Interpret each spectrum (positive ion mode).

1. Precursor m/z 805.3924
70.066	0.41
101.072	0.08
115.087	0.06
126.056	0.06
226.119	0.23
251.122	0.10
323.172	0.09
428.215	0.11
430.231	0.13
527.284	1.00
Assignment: Likely formula C37H56N8O10S ([M+H]+, ion C37H57N8O10S+). Eluted at 8.7 min.
Chance of each structure for C37H56N8O10S [M+H]+: CSCCC(N)C(=O)NC(Cc1ccccc1)C(=O)N1CCCC1C(=O)N1CCCC1C(=O)NC(CCC(N)=O)C(=O)NC(CO)C(=O)NC(C(=O)O)C(C)C (in silico) 0.19 | not listed 0.81
Peak formulas, by exact mass: 70.066 = C4H8N+ | 101.072 = C4H9N2O+ | 115.087 = C5H11N2O+ | 126.056 = C6H8NO2+ | 226.119 = C10H16N3O3+ | 323.172 = C15H23N4O4+ | 428.215 = C18H30N5O7+

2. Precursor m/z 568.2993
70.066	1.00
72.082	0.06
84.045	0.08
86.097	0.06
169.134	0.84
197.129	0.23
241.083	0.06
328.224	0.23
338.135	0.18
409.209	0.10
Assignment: Likely formula C26H41N5O9 ([M+H]+, ion C26H42N5O9+). Likely class: Polypeptides. Eluted at 8.8 min.
Chance of each structure for C26H41N5O9 [M+H]+: CC(C)CC(NC(=O)C(NC(=O)C1CCCN1C(=O)C(CCC(=O)O)NC(=O)C1CCC(=O)N1)C(C)C)C(=O)O (in silico) 0.12 | not listed 0.88
Peak formulas, by exact mass: 70.066 = C4H8N+ | 72.082 = C4H10N+ | 84.045 = C4H6NO+ | 86.097 = C5H12N+ | 169.134 = C9H17N2O+ | 197.129 = C10H17N2O2+ | 241.083 = C10H13N2O5+ | 328.224 = C16H30N3O4+ | 338.135 = C15H20N3O6+ | 409.209 = C19H29N4O6+ loss of C7H13NO3

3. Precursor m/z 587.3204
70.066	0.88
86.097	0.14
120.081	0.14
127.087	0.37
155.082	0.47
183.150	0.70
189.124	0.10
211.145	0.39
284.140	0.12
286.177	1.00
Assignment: Likely formula C29H42N6O7 ([M+H]+, ion C29H43N6O7+). Likely class: Polypeptides. Eluted at 8.8 min.
Chance of each structure for C29H42N6O7 [M+H]+: CC(C)CC(NC(=O)C1CCCN1C(=O)C(Cc1ccccc1)NC(=O)C1CCCN1C(=O)CN)C(=O)NCC(=O)O (in silico) 0.18 | not listed 0.82
Peak formulas, by exact mass: 70.066 = C4H8N+ | 86.097 = C5H12N+ | 120.081 = C8H10N+ | 127.087 = C6H11N2O+ | 155.082 = C7H11N2O2+ | 183.150 = C10H19N2O+ | 189.124 = C8H17N2O3+ | 211.145 = C11H19N2O2+ | 284.140 = C16H18N3O2+ | 286.177 = C13H24N3O4+

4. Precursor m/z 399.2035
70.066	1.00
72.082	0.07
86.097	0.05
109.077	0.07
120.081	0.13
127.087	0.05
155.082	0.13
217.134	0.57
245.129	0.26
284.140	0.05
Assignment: Likely formula C21H26N4O4 ([M+H]+, ion C21H27N4O4+). Eluted at 8.8 min.
Peak formulas, by exact mass: 70.066 = C4H8N+ | 72.082 = C4H10N+ | 86.097 = C5H12N+ | 109.077 = C6H9N2+ | 120.081 = C8H10N+ | 127.087 = C6H11N2O+ | 155.082 = C7H11N2O2+ | 217.134 = C13H17N2O+ loss of C8H10N2O3 | 245.129 = C14H17N2O2+ loss of C7H10N2O2 | 284.140 = C16H18N3O2+ loss of C5H9NO2

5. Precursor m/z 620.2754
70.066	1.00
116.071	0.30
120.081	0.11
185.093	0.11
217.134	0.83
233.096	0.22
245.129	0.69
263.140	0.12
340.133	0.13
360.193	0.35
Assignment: Likely formula C29H41N5O8S ([M+H]+, ion C29H42N5O8S+). Eluted at 8.9 min.
Chance of each structure for C29H41N5O8S [M+H]+: CSCCC(NC(=O)C(N)CCC(=O)O)C(=O)N1CCCC1C(=O)NC(Cc1ccccc1)C(=O)N1CCCC1C(=O)O (in silico) 0.23 | not listed 0.77
Peak formulas, by exact mass: 70.066 = C4H8N+ | 116.071 = C5H10NO2+ | 120.081 = C8H10N+ | 185.093 = C8H13N2O3+ | 217.134 = C13H17N2O+ | 245.129 = C14H17N2O2+ | 263.140 = C14H19N2O3+

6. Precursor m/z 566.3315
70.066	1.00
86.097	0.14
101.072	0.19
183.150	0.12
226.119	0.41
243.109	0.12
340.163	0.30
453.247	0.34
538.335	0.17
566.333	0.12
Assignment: Likely formula C26H43N7O7 ([M+H]+, ion C26H44N7O7+). Likely class: Carboxylic acids and derivatives. Eluted at 9.0 min.
Peak formulas, by exact mass: 70.066 = C4H8N+ | 86.097 = C5H12N+ | 101.072 = C4H9N2O+ | 183.150 = C10H19N2O+ | 226.119 = C10H16N3O3+ | 243.109 = C9H15N4O4+ | 340.163 = C14H22N5O5+ | 453.247 = C20H33N6O6+ loss of C6H11NO | 538.335 = C25H44N7O6+ loss of CO | 566.333 = C26H44N7O7+ precursor

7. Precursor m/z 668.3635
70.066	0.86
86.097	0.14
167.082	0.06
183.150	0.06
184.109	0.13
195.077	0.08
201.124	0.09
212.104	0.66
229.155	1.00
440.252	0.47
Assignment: Likely formula C30H49N7O10 ([M+H]+, ion C30H50N7O10+). Eluted at 9.1 min.
Peak formulas, by exact mass: 70.066 = C4H8N+ | 86.097 = C5H12N+ | 167.082 = C8H11N2O2+ | 183.150 = C10H19N2O+ | 184.109 = C8H14N3O2+ | 195.077 = C9H11N2O3+ | 201.124 = C9H17N2O3+ | 212.104 = C9H14N3O3+ | 229.155 = C11H21N2O3+

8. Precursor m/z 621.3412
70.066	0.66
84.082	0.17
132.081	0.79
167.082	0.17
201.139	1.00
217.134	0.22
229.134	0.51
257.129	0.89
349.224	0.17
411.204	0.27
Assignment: Likely formula C33H44N6O6 ([M+H]+, ion C33H45N6O6+). Likely class: Carboxylic acids and derivatives. Eluted at 9.1 min.
Peak formulas, by exact mass: 70.066 = C4H8N+ | 84.082 = C5H10N+ | 132.081 = C9H10N+ | 167.082 = C8H11N2O2+ | 201.139 = C13H17N2+ | 217.134 = C13H17N2O+ | 229.134 = C14H17N2O+ | 257.129 = C15H17N2O2+ | 349.224 = C18H29N4O3+ | 411.204 = C22H27N4O4+

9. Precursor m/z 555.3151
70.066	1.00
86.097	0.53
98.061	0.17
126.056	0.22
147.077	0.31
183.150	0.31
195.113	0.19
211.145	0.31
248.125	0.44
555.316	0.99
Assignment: Likely formula C25H42N6O8 ([M+H]+, ion C25H43N6O8+). Likely class: Polypeptides. Eluted at 9.1 min.
Chance of each structure for C25H42N6O8 [M+H]+: CC(C)CC(NC(=O)C1CCCN1C(=O)C1CCCN1)C(=O)NC(C(=O)NC(CCC(N)=O)C(=O)O)C(C)O (in silico) 0.09 | CCC(C)C(NC(=O)C1CCCN1C(=O)C1CCCN1)C(=O)NC(C(=O)NC(CCC(N)=O)C(=O)O)C(C)O (in silico) 0.05 | not listed 0.86
Peak formulas, by exact mass: 70.066 = C4H8N+ | 86.097 = C5H12N+ | 98.061 = C5H8NO+ | 126.056 = C6H8NO2+ | 147.077 = C5H11N2O3+ | 183.150 = C10H19N2O+ | 195.113 = C10H15N2O2+ | 211.145 = C11H19N2O2+ | 248.125 = C9H18N3O5+ | 555.316 = C25H43N6O8+ precursor

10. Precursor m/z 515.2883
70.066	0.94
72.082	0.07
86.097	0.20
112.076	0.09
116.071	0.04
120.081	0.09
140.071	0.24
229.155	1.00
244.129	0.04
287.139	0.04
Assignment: Likely formula C27H38N4O6 ([M+H]+, ion C27H39N4O6+). Eluted at 9.1 min.
Peak formulas, by exact mass: 70.066 = C4H8N+ | 72.082 = C4H10N+ | 86.097 = C5H12N+ | 112.076 = C6H10NO+ | 120.081 = C8H10N+ | 140.071 = C7H10NO2+ | 229.155 = C11H21N2O3+ | 287.139 = C16H19N2O3+

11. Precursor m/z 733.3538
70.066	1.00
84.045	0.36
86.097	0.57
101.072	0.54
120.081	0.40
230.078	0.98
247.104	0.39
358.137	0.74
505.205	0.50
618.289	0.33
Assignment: Likely formula C33H48N8O11 ([M+H]+, ion C33H49N8O11+). Likely class: Polypeptides. Eluted at 9.1 min.
Peak formulas, by exact mass: 70.066 = C4H8N+ | 84.045 = C4H6NO+ | 86.097 = C5H12N+ | 101.072 = C4H9N2O+ | 120.081 = C8H10N+ | 230.078 = C8H12N3O5+ | 247.104 = C8H15N4O5+ | 505.205 = C22H29N6O8+ | 618.289 = C28H40N7O9+ loss of C5H9NO2

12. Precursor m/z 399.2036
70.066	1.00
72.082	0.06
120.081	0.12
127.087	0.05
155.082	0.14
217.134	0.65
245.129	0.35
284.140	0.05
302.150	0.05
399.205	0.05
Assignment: Likely formula C21H26N4O4 ([M+H]+, ion C21H27N4O4+). Eluted at 9.2 min.
Peak formulas, by exact mass: 70.066 = C4H8N+ | 72.082 = C4H10N+ | 120.081 = C8H10N+ | 127.087 = C6H11N2O+ | 155.082 = C7H11N2O2+ | 217.134 = C13H17N2O+ loss of C8H10N2O3 | 245.129 = C14H17N2O2+ loss of C7H10N2O2 | 284.140 = C16H18N3O2+ loss of C5H9NO2 | 302.150 = C16H20N3O3+ loss of C5H7NO | 399.205 = C21H27N4O4+ precursor

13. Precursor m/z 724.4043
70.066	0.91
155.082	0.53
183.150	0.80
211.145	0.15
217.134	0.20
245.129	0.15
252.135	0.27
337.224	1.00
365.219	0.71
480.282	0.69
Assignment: Likely formula C37H53N7O8 ([M+H]+, ion C37H54N7O8+). Likely class: Polypeptides. Eluted at 9.2 min.
Chance of each structure for C37H53N7O8 [M+H]+: CCC(C)C(NC(=O)C1CCCN1C(=O)CNC(=O)C1CCCN1C(=O)C(Cc1ccccc1)NC(=O)C1CCCN1)C(=O)N1CCCC1C(=O)O (in silico) 0.09 | CC(C)CC(NC(=O)C1CCCN1C(=O)CNC(=O)C1CCCN1C(=O)C(Cc1ccccc1)NC(=O)C1CCCN1)C(=O)N1CCCC1C(=O)O (in silico) 0.03 | not listed 0.88
Peak formulas, by exact mass: 70.066 = C4H8N+ | 155.082 = C7H11N2O2+ | 183.150 = C10H19N2O+ | 211.145 = C11H19N2O2+ | 217.134 = C13H17N2O+ | 245.129 = C14H17N2O2+ | 252.135 = C12H18N3O3+ | 480.282 = C23H38N5O6+

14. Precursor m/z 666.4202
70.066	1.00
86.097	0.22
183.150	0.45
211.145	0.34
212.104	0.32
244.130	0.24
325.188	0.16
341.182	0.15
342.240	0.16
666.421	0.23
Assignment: Likely formula C32H55N7O8 ([M+H]+, ion C32H56N7O8+). Eluted at 9.2 min.
Peak formulas, by exact mass: 70.066 = C4H8N+ | 86.097 = C5H12N+ | 183.150 = C10H19N2O+ | 211.145 = C11H19N2O2+ | 212.104 = C9H14N3O3+ | 244.130 = C10H18N3O4+ | 325.188 = C15H25N4O4+ | 341.182 = C15H25N4O5+ | 342.240 = C17H32N3O4+ | 666.421 = C32H56N7O8+ precursor

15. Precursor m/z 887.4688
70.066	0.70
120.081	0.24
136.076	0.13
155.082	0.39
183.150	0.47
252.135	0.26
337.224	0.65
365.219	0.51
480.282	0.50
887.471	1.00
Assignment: Likely formula C46H62N8O10 ([M+H]+, ion C46H63N8O10+). Likely class: Carboxylic acids and derivatives. Eluted at 9.2 min.
Chance of each structure for C46H62N8O10 [M+H]+: CCC(C)C(NC(=O)C1CCCN1C(=O)CNC(=O)C1CCCN1C(=O)C(Cc1ccccc1)NC(=O)C1CCCN1C(=O)C(N)Cc1ccc(O)cc1)C(=O)N1CCCC1C(=O)O 0.49 | CC(C)CC(NC(=O)C1CCCN1C(=O)CNC(=O)C1CCCN1C(=O)C(Cc1ccccc1)NC(=O)C1CCCN1C(=O)C(N)Cc1ccc(O)cc1)C(=O)N1CCCC1C(=O)O (in silico) 0.04 | not listed 0.47
Peak formulas, by exact mass: 70.066 = C4H8N+ | 120.081 = C8H10N+ | 136.076 = C8H10NO+ | 155.082 = C7H11N2O2+ | 183.150 = C10H19N2O+ | 252.135 = C12H18N3O3+ | 337.224 = C16H33O7+ | 887.471 = C46H63N8O10+ precursor

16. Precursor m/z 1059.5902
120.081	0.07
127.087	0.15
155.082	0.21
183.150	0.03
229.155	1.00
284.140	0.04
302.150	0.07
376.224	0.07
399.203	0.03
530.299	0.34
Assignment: Ion formula C54H79N10O12+; adduct and structure open. Likely class: Polypeptides. Eluted at 9.3 min.
Chance of each structure for C27H39N5O6 [2M+H]+: CCC(C)C(NC(=O)C1CCCN1C(=O)C(Cc1ccccc1)NC(=O)C1CCCN1C(=O)CN)C(=O)O 0.30 | CC(C)CC(NC(=O)C1CCCN1C(=O)C(Cc1ccccc1)NC(=O)C1CCCN1C(=O)CN)C(=O)O 0.21 | not listed 0.49
Peak formulas, by exact mass: 120.081 = C8H10N+ | 127.087 = C6H11N2O+ | 155.082 = C7H11N2O2+ | 229.155 = C11H21N2O3+ | 302.150 = C16H20N3O3+ | 376.224 = C20H30N3O4+

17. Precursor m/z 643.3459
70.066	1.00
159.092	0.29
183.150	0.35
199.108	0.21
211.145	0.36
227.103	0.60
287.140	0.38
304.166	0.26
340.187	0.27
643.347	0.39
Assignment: Likely formula C32H46N6O8 ([M+H]+, ion C32H47N6O8+). Eluted at 9.3 min.
Peak formulas, by exact mass: 70.066 = C4H8N+ | 159.092 = C10H11N2+ | 183.150 = C10H19N2O+ | 199.108 = C9H15N2O3+ | 211.145 = C11H19N2O2+ | 227.103 = C10H15N2O4+ | 287.140 = C16H19N2O3+ | 304.166 = C16H22N3O3+ | 340.187 = C16H26N3O5+ | 643.347 = C32H47N6O8+ precursor

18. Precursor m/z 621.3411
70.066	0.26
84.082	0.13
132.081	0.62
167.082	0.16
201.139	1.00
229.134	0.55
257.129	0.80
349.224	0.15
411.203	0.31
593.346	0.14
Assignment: Likely formula C33H44N6O6 ([M+H]+, ion C33H45N6O6+). Likely class: Carboxylic acids and derivatives. Eluted at 9.4 min.
Peak formulas, by exact mass: 70.066 = C4H8N+ | 84.082 = C5H10N+ | 132.081 = C9H10N+ | 167.082 = C8H11N2O2+ | 201.139 = C13H17N2+ | 229.134 = C14H17N2O+ | 257.129 = C15H17N2O2+ | 349.224 = C18H29N4O3+ | 411.203 = C22H27N4O4+ | 593.346 = C32H45N6O5+ loss of CO

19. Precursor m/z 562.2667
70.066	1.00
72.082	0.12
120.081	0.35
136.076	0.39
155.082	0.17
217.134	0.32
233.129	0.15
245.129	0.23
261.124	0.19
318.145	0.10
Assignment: Likely formula C30H35N5O6 ([M+H]+, ion C30H36N5O6+). Likely class: Carboxylic acids and derivatives. Eluted at 9.4 min.
Peak formulas, by exact mass: 70.066 = C4H8N+ | 72.082 = C4H10N+ | 120.081 = C8H10N+ | 136.076 = C8H10NO+ | 155.082 = C7H11N2O2+ | 217.134 = C13H17N2O+ | 233.129 = C13H17N2O2+ | 245.129 = C14H17N2O2+ | 261.124 = C14H17N2O3+ | 318.145 = C16H20N3O4+

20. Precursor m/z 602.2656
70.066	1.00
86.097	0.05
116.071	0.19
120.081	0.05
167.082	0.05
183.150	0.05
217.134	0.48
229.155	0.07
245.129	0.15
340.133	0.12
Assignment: Likely formula C29H39N5O7S ([M+H]+, ion C29H40N5O7S+). Eluted at 9.4 min.
Chance of each structure for C29H39N5O7S [M+H]+: CSCCC(NC(=O)C1CCC(=O)N1)C(=O)N1CCCC1C(=O)NC(Cc1ccccc1)C(=O)N1CCCC1C(=O)O (in silico) 0.21 | not listed 0.79
Peak formulas, by exact mass: 70.066 = C4H8N+ | 86.097 = C5H12N+ | 116.071 = C5H10NO2+ | 120.081 = C8H10N+ | 167.082 = C8H11N2O2+ | 183.150 = C10H19N2O+ | 217.134 = C13H17N2O+ | 229.155 = C11H21N2O3+ | 245.129 = C14H17N2O2+ | 340.133 = C15H22N3O4S+

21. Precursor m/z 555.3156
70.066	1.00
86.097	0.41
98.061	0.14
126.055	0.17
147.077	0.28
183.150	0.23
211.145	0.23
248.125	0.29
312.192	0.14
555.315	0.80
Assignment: Likely formula C25H42N6O8 ([M+H]+, ion C25H43N6O8+). Likely class: Polypeptides. Eluted at 9.4 min.
Chance of each structure for C25H42N6O8 [M+H]+: CC(C)CC(NC(=O)C1CCCN1C(=O)C1CCCN1)C(=O)NC(C(=O)NC(CCC(N)=O)C(=O)O)C(C)O (in silico) 0.09 | CCC(C)C(NC(=O)C1CCCN1C(=O)C1CCCN1)C(=O)NC(C(=O)NC(CCC(N)=O)C(=O)O)C(C)O (in silico) 0.05 | not listed 0.86
Peak formulas, by exact mass: 70.066 = C4H8N+ | 86.097 = C5H12N+ | 98.061 = C5H8NO+ | 126.055 = C6H8NO2+ | 147.077 = C5H11N2O3+ | 183.150 = C10H19N2O+ | 211.145 = C11H19N2O2+ | 248.125 = C9H18N3O5+ | 312.192 = C15H26N3O4+ | 555.315 = C25H43N6O8+ precursor

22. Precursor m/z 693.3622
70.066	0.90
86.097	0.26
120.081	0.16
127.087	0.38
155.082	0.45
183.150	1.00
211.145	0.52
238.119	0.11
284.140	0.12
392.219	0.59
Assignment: Likely formula C36H48N6O8 ([M+H]+, ion C36H49N6O8+). Eluted at 9.4 min.
Peak formulas, by exact mass: 70.066 = C4H8N+ | 86.097 = C5H12N+ | 120.081 = C8H10N+ | 127.087 = C6H11N2O+ | 155.082 = C7H11N2O2+ | 183.150 = C10H19N2O+ | 211.145 = C11H19N2O2+ | 238.119 = C11H16N3O3+ | 284.140 = C16H18N3O2+ | 392.219 = C20H30N3O5+

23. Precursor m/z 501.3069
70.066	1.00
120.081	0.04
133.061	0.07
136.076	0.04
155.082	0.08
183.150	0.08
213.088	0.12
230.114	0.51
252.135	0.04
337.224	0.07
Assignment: No annotation. Eluted at 9.5 min.

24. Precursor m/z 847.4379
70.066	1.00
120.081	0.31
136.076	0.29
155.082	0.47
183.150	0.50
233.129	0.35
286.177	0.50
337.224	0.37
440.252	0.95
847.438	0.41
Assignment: Likely formula C43H58N8O10 ([M+H]+, ion C43H59N8O10+). Likely class: Polypeptides. Eluted at 9.5 min.
Peak formulas, by exact mass: 70.066 = C4H8N+ | 120.081 = C8H10N+ | 136.076 = C8H10NO+ | 155.082 = C7H11N2O2+ | 183.150 = C10H19N2O+ | 233.129 = C13H17N2O2+ | 286.177 = C13H24N3O4+ | 847.438 = C43H59N8O10+ precursor

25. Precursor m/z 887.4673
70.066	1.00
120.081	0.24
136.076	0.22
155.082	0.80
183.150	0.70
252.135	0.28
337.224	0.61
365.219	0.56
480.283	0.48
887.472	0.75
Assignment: Likely formula C46H62N8O10 ([M+H]+, ion C46H63N8O10+). Likely class: Carboxylic acids and derivatives. Eluted at 9.6 min.
Chance of each structure for C46H62N8O10 [M+H]+: CCC(C)C(NC(=O)C1CCCN1C(=O)CNC(=O)C1CCCN1C(=O)C(Cc1ccccc1)NC(=O)C1CCCN1C(=O)C(N)Cc1ccc(O)cc1)C(=O)N1CCCC1C(=O)O 0.49 | CC(C)CC(NC(=O)C1CCCN1C(=O)CNC(=O)C1CCCN1C(=O)C(Cc1ccccc1)NC(=O)C1CCCN1C(=O)C(N)Cc1ccc(O)cc1)C(=O)N1CCCC1C(=O)O (in silico) 0.04 | not listed 0.47
Peak formulas, by exact mass: 70.066 = C4H8N+ | 120.081 = C8H10N+ | 136.076 = C8H10NO+ | 155.082 = C7H11N2O2+ | 183.150 = C10H19N2O+ | 252.135 = C12H18N3O3+ | 887.472 = C46H63N8O10+ precursor

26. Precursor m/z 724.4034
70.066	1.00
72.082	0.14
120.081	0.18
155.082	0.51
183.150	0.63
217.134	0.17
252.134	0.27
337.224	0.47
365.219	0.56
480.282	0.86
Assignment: Likely formula C37H53N7O8 ([M+H]+, ion C37H54N7O8+). Likely class: Polypeptides. Eluted at 9.6 min.
Chance of each structure for C37H53N7O8 [M+H]+: CCC(C)C(NC(=O)C1CCCN1C(=O)CNC(=O)C1CCCN1C(=O)C(Cc1ccccc1)NC(=O)C1CCCN1)C(=O)N1CCCC1C(=O)O (in silico) 0.09 | CC(C)CC(NC(=O)C1CCCN1C(=O)CNC(=O)C1CCCN1C(=O)C(Cc1ccccc1)NC(=O)C1CCCN1)C(=O)N1CCCC1C(=O)O (in silico) 0.03 | not listed 0.88
Peak formulas, by exact mass: 70.066 = C4H8N+ | 72.082 = C4H10N+ | 120.081 = C8H10N+ | 155.082 = C7H11N2O2+ | 183.150 = C10H19N2O+ | 217.134 = C13H17N2O+ | 252.134 = C12H18N3O3+ | 480.282 = C23H38N5O6+

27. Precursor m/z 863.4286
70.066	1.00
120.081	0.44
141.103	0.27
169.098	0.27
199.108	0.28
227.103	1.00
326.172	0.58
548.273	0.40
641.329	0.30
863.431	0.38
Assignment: Likely formula C43H58N8O11 ([M+H]+, ion C43H59N8O11+). Likely class: Polypeptides. Eluted at 9.6 min.
Peak formulas, by exact mass: 70.066 = C4H8N+ | 120.081 = C8H10N+ | 141.103 = C7H13N2O+ | 169.098 = C8H13N2O2+ | 199.108 = C9H15N2O3+ | 227.103 = C10H15N2O4+ | 326.172 = C15H24N3O5+ | 548.273 = C26H38N5O8+ | 863.431 = C43H59N8O11+ precursor

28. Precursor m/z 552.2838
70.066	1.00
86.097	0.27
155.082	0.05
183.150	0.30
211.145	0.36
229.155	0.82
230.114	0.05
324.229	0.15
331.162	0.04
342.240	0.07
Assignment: No confident match or formula. Eluted at 9.7 min.

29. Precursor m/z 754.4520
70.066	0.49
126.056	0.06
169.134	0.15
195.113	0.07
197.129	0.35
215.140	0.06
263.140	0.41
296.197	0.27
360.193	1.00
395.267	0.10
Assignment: Ion formula C39H60N7O8+; adduct and structure open. Likely class: Polypeptides. Eluted at 9.7 min.
Peak formulas, by exact mass: 70.066 = C4H8N+ | 126.056 = C6H8NO2+ | 169.134 = C9H17N2O+ | 195.113 = C10H15N2O2+ | 197.129 = C10H17N2O2+ | 215.140 = C10H19N2O3+ | 263.140 = C14H19N2O3+ | 296.197 = C15H26N3O3+ | 360.193 = C19H26N3O4+ | 395.267 = C20H35N4O4+

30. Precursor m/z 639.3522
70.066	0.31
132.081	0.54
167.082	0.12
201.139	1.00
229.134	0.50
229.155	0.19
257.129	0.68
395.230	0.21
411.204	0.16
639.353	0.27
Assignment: Likely formula C33H46N6O7 ([M+H]+, ion C33H47N6O7+). Eluted at 9.8 min.
Peak formulas, by exact mass: 70.066 = C4H8N+ | 132.081 = C9H10N+ | 167.082 = C8H11N2O2+ | 201.139 = C13H17N2+ | 229.134 = C14H17N2O+ | 229.155 = C11H21N2O3+ | 257.129 = C15H17N2O2+ | 395.230 = C19H31N4O5+ | 411.204 = C22H27N4O4+ | 639.353 = C33H47N6O7+ precursor

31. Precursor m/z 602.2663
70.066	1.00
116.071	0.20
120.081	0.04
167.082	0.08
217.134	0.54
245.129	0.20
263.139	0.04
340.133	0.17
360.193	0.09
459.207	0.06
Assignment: Likely formula C29H39N5O7S ([M+H]+, ion C29H40N5O7S+). Likely class: Polypeptides. Eluted at 9.8 min.
Chance of each structure for C29H39N5O7S [M+H]+: CSCCC(NC(=O)C1CCC(=O)N1)C(=O)N1CCCC1C(=O)NC(Cc1ccccc1)C(=O)N1CCCC1C(=O)O (in silico) 0.21 | not listed 0.79
Peak formulas, by exact mass: 70.066 = C4H8N+ | 116.071 = C5H10NO2+ | 120.081 = C8H10N+ | 167.082 = C8H11N2O2+ | 217.134 = C13H17N2O+ | 245.129 = C14H17N2O2+ | 340.133 = C15H22N3O4S+ | 459.207 = C23H31N4O4S+ loss of C6H9NO3

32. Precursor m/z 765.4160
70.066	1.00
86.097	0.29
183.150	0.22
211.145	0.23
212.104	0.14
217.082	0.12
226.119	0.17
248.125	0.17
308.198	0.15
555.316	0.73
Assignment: Likely formula C35H56N8O11 ([M+H]+, ion C35H57N8O11+). Likely class: Polypeptides. Eluted at 9.9 min.
Peak formulas, by exact mass: 70.066 = C4H8N+ | 86.097 = C5H12N+ | 183.150 = C10H19N2O+ | 211.145 = C11H19N2O2+ | 212.104 = C9H14N3O3+ | 217.082 = C8H13N2O5+ | 226.119 = C10H16N3O3+ | 248.125 = C9H18N3O5+ | 308.198 = C16H26N3O3+ | 555.316 = C25H43N6O8+

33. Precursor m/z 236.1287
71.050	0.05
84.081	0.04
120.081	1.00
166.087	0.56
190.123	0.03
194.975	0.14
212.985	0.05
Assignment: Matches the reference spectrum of Phe-C4:0. Formula C13H17NO3, ion [M+H]+, structure CCCC(=O)NC(Cc1ccccc1)C(=O)O. Eluted at 9.9 min.
Peak formulas, by exact mass: 71.050 = C4H7O+ (*C(=O)CCC) | 120.081 = C8H10N+ phenylalanine immonium | 166.087 = C9H12NO2+ (*NC(Cc1ccccc1)C(=O)O) | 190.123 = C12H16NO+ loss of CH2O2

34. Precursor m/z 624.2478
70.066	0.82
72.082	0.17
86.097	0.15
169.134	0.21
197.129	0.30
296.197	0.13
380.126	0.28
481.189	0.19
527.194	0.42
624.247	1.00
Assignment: Likely formula C29H39N5O7S ([M+Na]+, ion C29H39N5NaO7S+). Eluted at 9.9 min.
Chance of each structure for C29H39N5O7S [M+Na]+: CSCCC(NC(=O)C1CCC(=O)N1)C(=O)N1CCCC1C(=O)NC(Cc1ccccc1)C(=O)N1CCCC1C(=O)O (in silico) 0.16 | not listed 0.84
Peak formulas, by exact mass: 70.066 = C4H8N+ | 72.082 = C4H10N+ | 86.097 = C5H12N+ | 169.134 = C9H17N2O+ | 197.129 = C10H17N2O2+ | 296.197 = C15H26N3O3+ | 481.189 = C23H30N4NaO4S+ loss of C6H9NO3 | 527.194 = C24H32N4NaO6S+ loss of C5H7NO | 624.247 = C29H39N5NaO7S+ precursor

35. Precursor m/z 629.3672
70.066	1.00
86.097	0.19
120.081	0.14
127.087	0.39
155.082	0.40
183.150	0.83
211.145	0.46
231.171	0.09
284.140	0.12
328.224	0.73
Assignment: Likely formula C32H48N6O7 ([M+H]+, ion C32H49N6O7+). Likely class: Polypeptides. Eluted at 9.9 min.
Chance of each structure for C32H48N6O7 [M+H]+: CCC(C)C(NC(=O)C1CCCN1C(=O)C(Cc1ccccc1)NC(=O)C1CCCN1C(=O)CN)C(=O)NC(C(=O)O)C(C)C 0.44 | CC(C)CC(NC(=O)C1CCCN1C(=O)C(Cc1ccccc1)NC(=O)C1CCCN1C(=O)CN)C(=O)NC(C(=O)O)C(C)C (in silico) 0.07 | not listed 0.49
Peak formulas, by exact mass: 70.066 = C4H8N+ | 86.097 = C5H12N+ | 120.081 = C8H10N+ | 127.087 = C6H11N2O+ | 155.082 = C7H11N2O2+ | 183.150 = C10H19N2O+ | 211.145 = C11H19N2O2+ | 231.171 = C11H23N2O3+ | 284.140 = C16H18N3O2+ | 328.224 = C16H30N3O4+

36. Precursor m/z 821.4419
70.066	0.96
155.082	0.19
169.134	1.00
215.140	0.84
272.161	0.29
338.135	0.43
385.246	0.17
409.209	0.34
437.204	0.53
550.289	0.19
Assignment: Likely formula C38H60N8O12 ([M+H]+, ion C38H61N8O12+). Eluted at 10.0 min.
Chance of each structure for C38H60N8O12 [M+H]+: CC(C)CC(NC(=O)C(NC(=O)C1CCCN1C(=O)C(CCC(=O)O)NC(=O)C1CCC(=O)N1)C(C)C)C(=O)NCC(=O)N1CCCC1C(=O)NC(C(=O)O)C(C)C (in silico) 0.19 | not listed 0.81
Peak formulas, by exact mass: 70.066 = C4H8N+ | 155.082 = C7H11N2O2+ | 169.134 = C9H17N2O+ | 215.140 = C10H19N2O3+ | 272.161 = C12H22N3O4+ | 338.135 = C15H20N3O6+

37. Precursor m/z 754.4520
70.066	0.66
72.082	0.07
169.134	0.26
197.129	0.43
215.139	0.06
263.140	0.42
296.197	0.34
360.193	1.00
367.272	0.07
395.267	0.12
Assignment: Ion formula C39H60N7O8+; adduct and structure open. Likely class: Polypeptides. Eluted at 10.0 min.
Peak formulas, by exact mass: 70.066 = C4H8N+ | 72.082 = C4H10N+ | 169.134 = C9H17N2O+ | 197.129 = C10H17N2O2+ | 215.139 = C10H19N2O3+ | 263.140 = C14H19N2O3+ | 296.197 = C15H26N3O3+ | 360.193 = C19H26N3O4+ | 367.272 = C19H35N4O3+ | 395.267 = C20H35N4O4+

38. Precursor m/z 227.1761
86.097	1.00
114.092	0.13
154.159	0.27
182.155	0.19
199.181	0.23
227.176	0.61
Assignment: Ion formula C12H23N2O2+; adduct and structure open. Likely class: Carboxylic acids and derivatives. Eluted at 10.1 min.
Peak formulas, by exact mass: 86.097 = C5H12N+ loss of C7H11NO2 | 114.092 = C6H12NO+ loss of C6H11NO | 154.159 = C10H20N+ loss of C2H3NO2 | 182.155 = C11H20NO+ loss of CH3NO | 199.181 = C11H23N2O+ loss of CO | 227.176 = C12H23N2O2+ precursor

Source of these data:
Sample origin: Pseudomonas fluorescens
Acquired on: Q Exactive
Preparation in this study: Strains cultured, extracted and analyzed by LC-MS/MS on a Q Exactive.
Strain: Pf3
Title: Tiny Earth JGI strains Batch 1
Accession: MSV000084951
